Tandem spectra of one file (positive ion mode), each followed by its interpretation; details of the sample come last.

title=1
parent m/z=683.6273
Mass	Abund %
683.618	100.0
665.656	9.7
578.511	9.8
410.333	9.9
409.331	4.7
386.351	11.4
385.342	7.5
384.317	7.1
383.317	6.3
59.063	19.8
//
No annotation. It comes off at 8.9 min.

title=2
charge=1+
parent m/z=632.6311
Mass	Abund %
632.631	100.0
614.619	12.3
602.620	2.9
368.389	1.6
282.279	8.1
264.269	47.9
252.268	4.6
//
Ion formula C42H82NO2+; adduct and structure open. Confidence 1.00. It comes off at 9.0 min.
Assigned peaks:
- 252.268 C17H34N+
- 264.269 C18H34N+
- 282.279 C18H36NO+
- 602.620 C41H80NO+ (CH2O lost)
- 614.619 C42H80NO+ (H2O lost)
- 632.631 precursor

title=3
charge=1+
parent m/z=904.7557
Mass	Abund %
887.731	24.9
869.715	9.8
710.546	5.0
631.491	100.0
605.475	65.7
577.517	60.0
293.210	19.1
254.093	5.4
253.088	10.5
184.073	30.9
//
Level 3: C55H98O8 | [M+NH4]+ | TG 52:4;O2 or isomer. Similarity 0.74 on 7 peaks. It comes off at 9.0 min.
Assigned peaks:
- 293.210 C18H29O3+
- 577.517 C37H69O4+
- 605.475 C37H65O6+
- 631.491 C39H67O6+
- 887.731 C55H99O8+ (NH3 lost)

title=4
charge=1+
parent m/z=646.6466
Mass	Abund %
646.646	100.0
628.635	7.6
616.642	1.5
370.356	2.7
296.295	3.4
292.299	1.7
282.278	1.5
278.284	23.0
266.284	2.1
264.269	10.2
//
Ion formula C43H84NO2+; adduct and structure open. Likely class: Sphingolipids. Confidence 0.99. It comes off at 9.1 min.
Assigned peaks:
- 264.269 C18H34N+
- 266.284 C18H36N+
- 278.284 C19H36N+
- 282.278 C18H36NO+
- 292.299 C20H38N+
- 296.295 C19H38NO+
- 616.642 C42H82NO+ (CH2O lost)
- 628.635 C43H82NO+ (H2O lost)
- 646.646 precursor

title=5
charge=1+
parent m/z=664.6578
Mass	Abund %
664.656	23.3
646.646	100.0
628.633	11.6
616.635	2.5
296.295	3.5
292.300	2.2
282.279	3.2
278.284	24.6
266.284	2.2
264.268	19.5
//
Ion C43H86NO3+, likely [M+H]+ of C43H85NO3; structure open. Likely class: Sphingolipids. Confidence 0.99. It comes off at 9.1 min.
Assigned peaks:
- 264.268 C18H34N+
- 278.284 C19H36N+
- 646.646 C43H84NO2+ (H2O lost)
- 664.656 precursor

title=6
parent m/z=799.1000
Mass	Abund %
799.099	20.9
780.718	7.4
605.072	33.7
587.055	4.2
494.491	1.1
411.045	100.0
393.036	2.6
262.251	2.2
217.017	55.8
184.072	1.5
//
No confident match or formula. It comes off at 9.2 min.

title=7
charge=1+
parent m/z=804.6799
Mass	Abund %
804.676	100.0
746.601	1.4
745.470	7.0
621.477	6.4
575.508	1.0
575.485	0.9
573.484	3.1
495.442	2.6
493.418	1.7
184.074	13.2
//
ether phosphatidylcholine; PC O-38:0; C46H94NO7P; [M+H]+. It comes off at 9.2 min.
Assigned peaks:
- 184.074 C5H15NO4P+
- 495.442 C31H59O4+
- 746.601 C42H85NO7P+ (C4H10 lost)
- 804.676 precursor

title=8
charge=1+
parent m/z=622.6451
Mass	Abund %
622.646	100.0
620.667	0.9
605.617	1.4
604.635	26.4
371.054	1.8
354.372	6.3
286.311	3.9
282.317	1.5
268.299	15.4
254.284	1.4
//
Ion formula C41H84NO2+; adduct and structure open. Likely class: Fatty Acyls. Confidence 1.00. It comes off at 9.2 min.
Assigned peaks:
- 254.284 C17H36N+
- 268.299 C18H38N+
- 282.317 C19H40N+
- 286.311 C18H40NO+
- 354.372 C23H48NO+
- 604.635 C41H82NO+ (H2O lost)
- 622.646 precursor

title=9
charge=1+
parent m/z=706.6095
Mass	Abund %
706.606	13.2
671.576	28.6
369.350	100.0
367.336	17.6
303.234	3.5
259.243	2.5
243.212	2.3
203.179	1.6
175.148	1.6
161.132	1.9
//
Lipid CE 20:4;O (C47H76O3, [M+NH4]+); chains and positions are not fixed. Confidence 0.99. It comes off at 9.3 min.
Assigned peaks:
- 367.336 C27H43+
- 369.350 C27H45+
- 671.576 C47H75O2+ (H2O + NH3 lost)
- 706.606 precursor

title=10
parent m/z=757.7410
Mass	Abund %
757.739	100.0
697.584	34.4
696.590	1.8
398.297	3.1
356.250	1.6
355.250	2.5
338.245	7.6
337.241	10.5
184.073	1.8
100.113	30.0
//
Not annotated. It comes off at 9.3 min.

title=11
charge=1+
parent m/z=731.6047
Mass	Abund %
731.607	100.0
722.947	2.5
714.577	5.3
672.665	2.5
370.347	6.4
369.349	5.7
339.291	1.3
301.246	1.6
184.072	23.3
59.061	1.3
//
SM 36:1;O2, C41H83N2O6P, [M+H]+; sphingomyelin by its class-specific fragments. It comes off at 9.5 min.
Assigned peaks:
- 59.061 C2H7N2+
- 184.072 C5H15NO4P+
- 370.347 C26H44N+
- 714.577 C41H81NO6P+ (NH3 lost)
- 731.607 precursor

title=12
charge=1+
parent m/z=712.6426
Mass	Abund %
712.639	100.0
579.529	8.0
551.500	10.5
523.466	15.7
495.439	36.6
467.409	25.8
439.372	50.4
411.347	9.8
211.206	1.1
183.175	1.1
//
Lipid: TG 40:0 (C43H82O6, [M+NH4]+). It comes off at 9.6 min.
Assigned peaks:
- 411.347 C25H47O4+
- 467.409 C29H55O4+
- 495.439 C31H59O4+
- 551.500 C35H67O4+
- 712.639 precursor

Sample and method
Organism or sample type: Homo sapiens
Sample: material: fasted plasma; method: positive mode QTOF; clinical group: healthy control
Project: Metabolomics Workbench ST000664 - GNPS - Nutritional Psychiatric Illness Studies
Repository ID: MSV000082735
